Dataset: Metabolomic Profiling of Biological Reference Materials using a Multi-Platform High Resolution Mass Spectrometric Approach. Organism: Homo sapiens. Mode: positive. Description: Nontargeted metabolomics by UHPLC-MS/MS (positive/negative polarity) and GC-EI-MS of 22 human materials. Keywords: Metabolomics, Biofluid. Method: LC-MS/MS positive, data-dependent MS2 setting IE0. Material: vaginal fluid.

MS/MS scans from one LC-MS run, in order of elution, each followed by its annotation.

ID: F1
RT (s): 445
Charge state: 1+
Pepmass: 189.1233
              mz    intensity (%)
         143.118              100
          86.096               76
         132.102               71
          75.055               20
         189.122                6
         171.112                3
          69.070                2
The ion is C8H17N2O3+. Class: Carboxylic acids and derivatives.
Annotated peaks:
75.055 C2H7N2O+
86.096 C5H12N+
132.102 C6H14NO2+ (loss of C2H3NO)
143.118 C7H15N2O+ (loss of CH2O2)
189.122 precursor

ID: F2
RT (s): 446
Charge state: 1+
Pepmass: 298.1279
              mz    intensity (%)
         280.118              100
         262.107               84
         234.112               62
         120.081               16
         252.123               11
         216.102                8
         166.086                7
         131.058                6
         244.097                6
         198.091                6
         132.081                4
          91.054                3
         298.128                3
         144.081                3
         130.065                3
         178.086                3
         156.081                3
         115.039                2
Level 3: related to the [M+H]+ ion of a known compound, O=CC(NC(Cc1ccccc1)C(=O)O)C(O)C(O)C(O)CO, with -CH2O (-30.0106 Da). Ion C14H20NO6+, neutral C14H19NO6. The link is tentative.
Annotated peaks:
91.054 C7H7+
120.081 C8H10N+
130.065 C9H8N+
132.081 C9H10N+
144.081 C10H10N+
156.081 C11H10N+
166.086 C9H12NO2+
178.086 C10H12NO2+
198.091 C13H12NO+
216.102 C13H14NO2+ (loss of CH6O4)
234.112 C13H16NO3+ (loss of CH2O2 + H2O)
244.097 C14H14NO3+ (loss of 3 H2O)
252.123 C13H18NO4+ (loss of CH2O2)
262.107 C14H16NO4+ (loss of 2 H2O)
280.118 C14H18NO5+ (loss of H2O)
298.128 precursor

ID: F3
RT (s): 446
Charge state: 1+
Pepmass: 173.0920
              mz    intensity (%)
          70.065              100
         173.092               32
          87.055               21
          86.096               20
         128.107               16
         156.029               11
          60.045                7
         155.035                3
The ion is C7H13N2O3+.
Annotated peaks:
60.045 C2H6NO+
70.065 C4H8N+
86.096 C5H12N+ (loss of C2HNO3)
87.055 C3H7N2O+ (loss of C4H6O2)
173.092 precursor

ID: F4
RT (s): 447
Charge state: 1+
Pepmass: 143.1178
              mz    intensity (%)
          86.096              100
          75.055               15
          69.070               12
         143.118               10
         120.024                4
The ion is C7H15N2O+.
Annotated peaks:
69.070 C5H9+ (loss of C2H6N2O)
75.055 C2H7N2O+ (loss of C5H8)
86.096 C5H12N+ (loss of C2H3NO)
143.118 precursor

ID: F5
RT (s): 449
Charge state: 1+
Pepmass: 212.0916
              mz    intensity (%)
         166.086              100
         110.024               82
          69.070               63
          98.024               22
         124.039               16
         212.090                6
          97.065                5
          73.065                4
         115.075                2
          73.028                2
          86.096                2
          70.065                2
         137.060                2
The ion is C10H14NO4+.
Annotated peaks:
69.070 C5H9+
73.065 C4H9O+
97.065 C6H9O+
98.024 C4H4NO2+
110.024 C5H4NO2+
124.039 C6H6NO2+ (loss of C4H8O2)
166.086 C9H12NO2+ (loss of CH2O2)
212.090 precursor

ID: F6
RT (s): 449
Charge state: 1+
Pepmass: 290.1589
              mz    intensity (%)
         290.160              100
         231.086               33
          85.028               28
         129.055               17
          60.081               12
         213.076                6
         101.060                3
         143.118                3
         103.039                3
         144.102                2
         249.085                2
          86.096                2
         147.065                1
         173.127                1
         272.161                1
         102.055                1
[M+H]+ of CAR 6:1;O2, C13H23NO6 (rule-based lipid annotation).
Annotated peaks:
60.081 C3H10N+
85.028 C4H5O2+
86.096 C5H12N+
101.060 C5H9O2+
103.039 C4H7O3+
129.055 C6H9O3+
144.102 C7H14NO2+
213.076 C10H13O5+ (loss of C3H11NO)
231.086 C10H15O6+ (loss of C3H9N)
290.160 precursor

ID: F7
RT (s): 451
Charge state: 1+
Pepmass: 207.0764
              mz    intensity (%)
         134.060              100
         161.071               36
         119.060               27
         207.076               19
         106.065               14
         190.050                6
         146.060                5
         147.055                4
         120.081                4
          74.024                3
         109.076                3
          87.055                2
Ion C10H11N2O3+, likely [M+H]+ of C10H10N2O3; structure open.
Annotated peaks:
106.065 C7H8N+
119.060 C7H7N2+ (loss of C3H4O3)
134.060 C8H8NO+ (loss of C2H3NO2)
146.060 C9H8NO+ (loss of CH3NO2)
147.055 C8H7N2O+ (loss of C2H4O2)
161.071 C9H9N2O+ (loss of CH2O2)
190.050 C10H8NO3+ (loss of NH3)
207.076 precursor
Ranked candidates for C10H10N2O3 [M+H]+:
50% 2-amino-3-(2,1-benzoxazol-3-yl)propanoic acid, NC(Cc1onc2ccccc12)C(=O)O
50% not listed

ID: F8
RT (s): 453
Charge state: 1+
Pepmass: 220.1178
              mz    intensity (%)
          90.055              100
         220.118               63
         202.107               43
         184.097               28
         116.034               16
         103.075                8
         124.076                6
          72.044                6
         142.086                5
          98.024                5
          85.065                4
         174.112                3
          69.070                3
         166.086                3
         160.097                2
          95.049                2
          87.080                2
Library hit: pantothenic acid; C9H17NO5; [M+H]+; CC(C)(CO)C(O)C(=O)NCCC(=O)O.
Annotated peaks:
69.070 C5H9+
72.044 C3H6NO+
85.065 C5H9O+
87.080 C5H11O+
90.055 C3H8NO2+
95.049 C6H7O+
98.024 C4H4NO2+
103.075 C5H11O2+ (*C(O)C(C)(C)CO)
116.034 C4H6NO3+ (*C(=O)NCCC(=O)O)
124.076 C7H10NO+ (loss of C2H8O4)
142.086 C7H12NO2+ (loss of C2H6O3)
160.097 C7H14NO3+ (*CNC(=O)C(O)C(C)(C)CO)
166.086 C9H12NO2+ (loss of 3 H2O)
174.112 C8H16NO3+ (loss of CH2O2)
184.097 C9H14NO3+ (loss of 2 H2O)
202.107 C9H16NO4+ (loss of H2O)
220.118 precursor

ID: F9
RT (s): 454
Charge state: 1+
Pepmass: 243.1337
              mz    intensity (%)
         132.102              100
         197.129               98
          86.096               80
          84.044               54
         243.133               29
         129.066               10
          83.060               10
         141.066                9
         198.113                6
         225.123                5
The ion is C11H19N2O4+.
Annotated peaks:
83.060 C4H7N2+
84.044 C4H6NO+
86.096 C5H12N+
129.066 C5H9N2O2+
132.102 C6H14NO2+
141.066 C6H9N2O2+
197.129 C10H17N2O2+ (loss of CH2O2)
198.113 C10H16NO3+ (loss of CH3NO)
225.123 C11H17N2O3+ (loss of H2O)
243.133 precursor

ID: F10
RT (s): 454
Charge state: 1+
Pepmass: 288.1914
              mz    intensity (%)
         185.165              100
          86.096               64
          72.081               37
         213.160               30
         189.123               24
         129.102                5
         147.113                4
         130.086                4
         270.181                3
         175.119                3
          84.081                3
Ion C13H26N3O4+, likely [M+H]+ of C13H25N3O4; structure open. Class: Polypeptides.
Annotated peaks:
72.081 C4H10N+
86.096 C5H12N+
129.102 C6H13N2O+
130.086 C6H12NO2+
147.113 C6H15N2O2+
185.165 C10H21N2O+
189.123 C8H17N2O3+ (loss of C5H9NO)
213.160 C11H21N2O2+ (loss of C2H5NO2)

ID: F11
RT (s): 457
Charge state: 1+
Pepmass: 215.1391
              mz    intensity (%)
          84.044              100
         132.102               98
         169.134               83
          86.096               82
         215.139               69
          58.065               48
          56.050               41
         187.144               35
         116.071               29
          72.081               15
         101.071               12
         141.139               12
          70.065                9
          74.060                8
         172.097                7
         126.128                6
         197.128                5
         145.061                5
The ion is C10H19N2O3+.
Annotated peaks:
56.050 C3H6N+
58.065 C3H8N+
70.065 C4H8N+
72.081 C4H10N+
74.060 C3H8NO+
84.044 C4H6NO+
86.096 C5H12N+
101.071 C4H9N2O+
116.071 C5H10NO2+ (loss of C5H9NO)
126.128 C8H16N+ (loss of C2H3NO3)
132.102 C6H14NO2+ (loss of C4H5NO)
141.139 C8H17N2+ (loss of C2H2O3)
145.061 C5H9N2O3+ (loss of C5H10)
169.134 C9H17N2O+ (loss of CH2O2)
172.097 C8H14NO3+ (loss of C2H5N)
187.144 C9H19N2O2+ (loss of CO)
197.128 C10H17N2O2+ (loss of H2O)
215.139 precursor

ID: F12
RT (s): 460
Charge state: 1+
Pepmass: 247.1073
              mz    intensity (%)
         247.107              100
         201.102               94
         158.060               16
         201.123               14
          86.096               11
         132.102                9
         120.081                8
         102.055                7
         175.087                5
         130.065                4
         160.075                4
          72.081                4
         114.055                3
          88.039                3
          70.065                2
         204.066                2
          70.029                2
Ion C13H15N2O3+, likely [M+H]+ of C13H14N2O3; structure open. Class: Carboxylic acids and derivatives.
Annotated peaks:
72.081 C4H10N+
102.055 C4H8NO2+
120.081 C8H10N+
130.065 C9H8N+
158.060 C10H8NO+ (loss of C3H7NO2)
160.075 C10H10NO+ (loss of C3H5NO2)
175.087 C10H11N2O+ (loss of C3H4O2)
201.102 C12H13N2O+ (loss of CH2O2)
247.107 precursor
Ranked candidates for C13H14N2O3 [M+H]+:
13% CC1NC(C(=O)O)CC12C(=O)Nc1ccccc12 (in silico)
87% not listed

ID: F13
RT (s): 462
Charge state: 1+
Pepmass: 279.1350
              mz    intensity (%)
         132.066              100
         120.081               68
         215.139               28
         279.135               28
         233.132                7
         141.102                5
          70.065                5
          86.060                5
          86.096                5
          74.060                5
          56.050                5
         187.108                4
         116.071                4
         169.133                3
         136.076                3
Ion C14H19N2O4+, likely [M+H]+ of C14H18N2O4; structure open. Class: Carboxylic acids and derivatives.
Annotated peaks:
56.050 C3H6N+
70.065 C4H8N+
74.060 C3H8NO+
86.060 C4H8NO+
86.096 C5H12N+
120.081 C8H10N+
132.066 C5H10NO3+
141.102 C7H13N2O+
187.108 C8H15N2O3+ (loss of C6H4O)
279.135 precursor
Ranked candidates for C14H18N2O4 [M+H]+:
39% NC(Cc1ccccc1)C(=O)N1CC(O)CC1C(=O)O
61% not listed

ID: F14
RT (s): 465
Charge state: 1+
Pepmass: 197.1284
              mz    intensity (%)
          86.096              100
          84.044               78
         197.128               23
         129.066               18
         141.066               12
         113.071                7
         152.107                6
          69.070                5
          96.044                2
The ion is C10H17N2O2+. Class: Carboxylic acids and derivatives. Possibly formed in the source.
Annotated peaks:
69.070 C5H9+
84.044 C4H6NO+
86.096 C5H12N+
113.071 C5H9N2O+ (loss of C5H8O)
129.066 C5H9N2O2+ (loss of C5H8)
141.066 C6H9N2O2+ (loss of C4H8)
152.107 C9H14NO+ (loss of CH3NO)
197.128 precursor

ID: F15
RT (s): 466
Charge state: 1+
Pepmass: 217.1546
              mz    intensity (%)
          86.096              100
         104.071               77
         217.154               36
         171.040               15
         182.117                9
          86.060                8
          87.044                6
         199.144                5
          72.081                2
Ion C10H21N2O3+, likely [M+H]+ of C10H20N2O3; structure open.
Annotated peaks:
86.060 C4H8NO+
86.096 C5H12N+
87.044 C4H7O2+
104.071 C4H10NO2+
182.117 C10H16NO2+ (loss of H2O + NH3)
199.144 C10H19N2O2+ (loss of H2O)
217.154 precursor

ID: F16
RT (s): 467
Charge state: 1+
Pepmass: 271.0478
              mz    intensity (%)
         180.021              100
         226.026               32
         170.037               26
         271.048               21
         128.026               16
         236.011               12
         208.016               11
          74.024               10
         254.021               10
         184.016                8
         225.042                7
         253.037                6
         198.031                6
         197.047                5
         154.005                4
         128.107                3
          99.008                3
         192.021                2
Level 3: related to the [M+H]+ ion of Formylkynurenine, NC(CC(=O)c1ccccc1NC=O)C(=O)O, with +Cl -H (+33.9610 Da). So [M+H]+ of C11H11ClN2O4. Probably a chlorinated form; the site is not known. The scaffold is a hypothesis.
Annotated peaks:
74.024 C2H4NO2+
99.008 C4H3O3+
128.026 C6H7ClN+
154.005 C7H5ClNO+
170.037 C8H9ClNO+
180.021 C9H7ClNO+ (loss of C2H5NO3)
184.016 C8H7ClNO2+ (loss of C3H5NO2)
197.047 C9H10ClN2O+ (loss of C2H2O3)
198.031 C9H9ClNO2+ (loss of C2H3NO2)
208.016 C10H7ClNO2+ (loss of CH5NO2)
225.042 C10H10ClN2O2+ (loss of CH2O2)
226.026 C10H9ClNO3+ (loss of CH3NO)
236.011 C11H7ClNO3+ (loss of H2O + NH3)
254.021 C11H9ClNO4+ (loss of NH3)
271.048 precursor

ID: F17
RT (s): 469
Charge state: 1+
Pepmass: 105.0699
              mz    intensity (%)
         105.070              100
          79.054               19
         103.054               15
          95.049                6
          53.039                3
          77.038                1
The ion is C8H9+.
Annotated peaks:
53.039 C4H5+ (loss of C4H4)
79.054 C6H7+ (loss of C2H2)
105.070 precursor

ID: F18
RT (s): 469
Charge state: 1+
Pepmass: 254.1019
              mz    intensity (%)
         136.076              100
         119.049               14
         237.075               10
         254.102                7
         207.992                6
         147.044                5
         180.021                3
The ion is C12H16NO5+.
Annotated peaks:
119.049 C8H7O+
136.076 C8H10NO+
147.044 C9H7O2+
237.075 C12H13O5+ (loss of NH3)
254.102 precursor

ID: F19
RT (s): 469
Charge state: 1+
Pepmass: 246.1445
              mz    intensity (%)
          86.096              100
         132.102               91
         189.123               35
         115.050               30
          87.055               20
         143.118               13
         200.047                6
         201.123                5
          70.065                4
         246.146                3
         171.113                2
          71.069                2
The ion is C10H20N3O4+.
Annotated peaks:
70.065 C4H8N+
86.096 C5H12N+
87.055 C3H7N2O+
115.050 C4H7N2O2+
132.102 C6H14NO2+
143.118 C7H15N2O+
189.123 C8H17N2O3+ (loss of C2H3NO)
201.123 C9H17N2O3+ (loss of CH3NO)
246.146 precursor

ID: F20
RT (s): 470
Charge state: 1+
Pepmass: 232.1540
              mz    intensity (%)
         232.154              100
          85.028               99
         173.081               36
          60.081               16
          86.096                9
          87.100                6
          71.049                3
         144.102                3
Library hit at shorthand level: CAR 4:0 | C11H22NO4 | [M]+.
Annotated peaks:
60.081 C3H10N+
71.049 C4H7O+
85.028 C4H5O2+
144.102 C7H14NO2+ (loss of C4H8O2)
173.081 C8H13O4+ (loss of C3H9N)
232.154 precursor

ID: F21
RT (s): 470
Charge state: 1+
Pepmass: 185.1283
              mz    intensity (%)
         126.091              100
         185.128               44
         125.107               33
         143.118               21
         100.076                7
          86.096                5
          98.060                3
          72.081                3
The ion is C9H17N2O2+.
Annotated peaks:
86.096 C5H12N+ (loss of C4H5NO2)
100.076 C5H10NO+ (loss of C4H7NO)
125.107 C7H13N2+ (loss of C2H4O2)
126.091 C7H12NO+ (loss of C2H5NO)
143.118 C7H15N2O+ (loss of C2H2O)
185.128 precursor

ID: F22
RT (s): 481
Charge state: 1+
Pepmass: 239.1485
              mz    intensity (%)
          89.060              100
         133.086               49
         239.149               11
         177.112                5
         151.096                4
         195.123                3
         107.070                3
The ion is C10H23O6+. Class: Organooxygen compounds.
Annotated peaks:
89.060 C4H9O2+
133.086 C6H13O3+
151.096 C6H15O4+ (loss of C4H8O2)
177.112 C8H17O4+ (loss of C2H6O2)
239.149 precursor

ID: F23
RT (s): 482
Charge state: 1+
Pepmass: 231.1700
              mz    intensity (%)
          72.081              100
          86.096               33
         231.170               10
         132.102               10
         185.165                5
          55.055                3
Ion C11H23N2O3+, likely [M+H]+ of C11H22N2O3; structure open. Class: Carboxylic acids and derivatives.
Annotated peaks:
72.081 C4H10N+
86.096 C5H12N+
132.102 C6H14NO2+ (loss of C5H9NO)
185.165 C10H21N2O+ (loss of CH2O2)
231.170 precursor
Ranked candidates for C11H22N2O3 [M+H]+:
8% Valylleucine, CC(C)CC(NC(=O)C(N)C(C)C)C(=O)O
5% ValylIsoleucine, CCC(C)C(NC(=O)C(N)C(C)C)C(=O)O
87% not listed

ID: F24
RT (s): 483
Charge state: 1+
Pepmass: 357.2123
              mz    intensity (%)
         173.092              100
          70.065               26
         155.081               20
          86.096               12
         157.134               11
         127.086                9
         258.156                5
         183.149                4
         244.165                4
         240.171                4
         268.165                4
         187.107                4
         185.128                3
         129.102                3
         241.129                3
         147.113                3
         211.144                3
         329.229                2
Ion C16H29N4O5+, likely [M+H]+ of C16H28N4O5; structure open.
Annotated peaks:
70.065 C4H8N+
86.096 C5H12N+
127.086 C6H11N2O+
155.081 C7H11N2O2+
157.134 C8H17N2O+
173.092 C7H13N2O3+
Ranked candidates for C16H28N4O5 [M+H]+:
10% CC(C)CC(NC(=O)C(C)N)C(=O)NCC(=O)N1CCCC1C(=O)O (in silico)
90% not listed

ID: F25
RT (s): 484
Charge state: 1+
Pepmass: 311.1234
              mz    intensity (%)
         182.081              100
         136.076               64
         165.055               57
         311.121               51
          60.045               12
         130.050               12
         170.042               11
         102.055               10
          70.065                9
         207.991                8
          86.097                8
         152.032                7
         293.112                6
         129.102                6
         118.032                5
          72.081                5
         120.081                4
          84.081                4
Level 3: C14H18N2O6 | [M+H]+ | Glutamyltyrosine or isomer | C(=O)(O)C(N)CCC(O)=NC(Cc1ccc(O)cc1)C(=O)O Could also be alpha-Glutamyl-Tyrosine (NC(CCC(=O)O)C(O)=NC(Cc1ccc(O)cc1)C(=O)O).
Annotated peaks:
102.055 C4H8NO2+
130.050 C5H8NO3+
136.076 C8H10NO+
165.055 C9H9O3+
182.081 C9H12NO3+
311.121 precursor

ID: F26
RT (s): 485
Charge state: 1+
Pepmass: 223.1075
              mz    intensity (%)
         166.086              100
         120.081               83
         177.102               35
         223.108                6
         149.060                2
Putatively Glycyl-L-phenylalanine (C11H14N2O3, [M+H]+): NCC(=O)NC(Cc1ccccc1)C(=O)O.
Annotated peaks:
120.081 C8H10N+ phenylalanine immonium
149.060 C9H9O2+ (*C(Cc1ccccc1)C(=O)O)
166.086 C9H12NO2+ (*NC(Cc1ccccc1)C(=O)O)
177.102 C10H13N2O+ (loss of CH2O2)
223.108 precursor

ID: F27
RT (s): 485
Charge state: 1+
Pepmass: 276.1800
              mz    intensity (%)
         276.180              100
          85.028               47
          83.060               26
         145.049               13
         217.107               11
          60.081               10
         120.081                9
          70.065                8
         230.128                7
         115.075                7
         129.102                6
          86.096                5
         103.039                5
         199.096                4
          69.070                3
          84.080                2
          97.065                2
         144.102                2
Level 3: CAR 6:0;O | C13H25NO5 | [M+H]+.
Annotated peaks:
60.081 C3H10N+
69.070 C5H9+
70.065 C4H8N+
84.080 C5H10N+
85.028 C4H5O2+
86.096 C5H12N+
97.065 C6H9O+
103.039 C4H7O3+
115.075 C6H11O2+
120.081 C8H10N+
145.049 C6H9O4+
199.096 C10H15O4+ (loss of C3H11NO)
217.107 C10H17O5+ (loss of C3H9N)
276.180 precursor

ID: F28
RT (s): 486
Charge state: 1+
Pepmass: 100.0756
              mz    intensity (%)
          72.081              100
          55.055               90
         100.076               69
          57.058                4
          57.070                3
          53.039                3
The ion is C5H10NO+.
Annotated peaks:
55.055 C4H7+ (loss of CH3NO)
72.081 C4H10N+ (loss of CO)
100.076 precursor

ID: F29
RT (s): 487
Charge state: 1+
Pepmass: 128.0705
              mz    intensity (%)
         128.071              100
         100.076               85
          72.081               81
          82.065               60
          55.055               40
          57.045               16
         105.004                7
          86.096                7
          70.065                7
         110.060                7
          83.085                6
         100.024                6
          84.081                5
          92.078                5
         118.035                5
The ion is C6H10NO2+. Possibly formed in the source.
Annotated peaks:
55.055 C4H7+ (loss of C2H3NO2)
70.065 C4H8N+ (loss of C2H2O2)
72.081 C4H10N+ (loss of C2O2)
82.065 C5H8N+ (loss of CH2O2)
84.081 C5H10N+ (loss of CO2)
100.076 C5H10NO+ (loss of CO)
110.060 C6H8NO+ (loss of H2O)
128.071 precursor
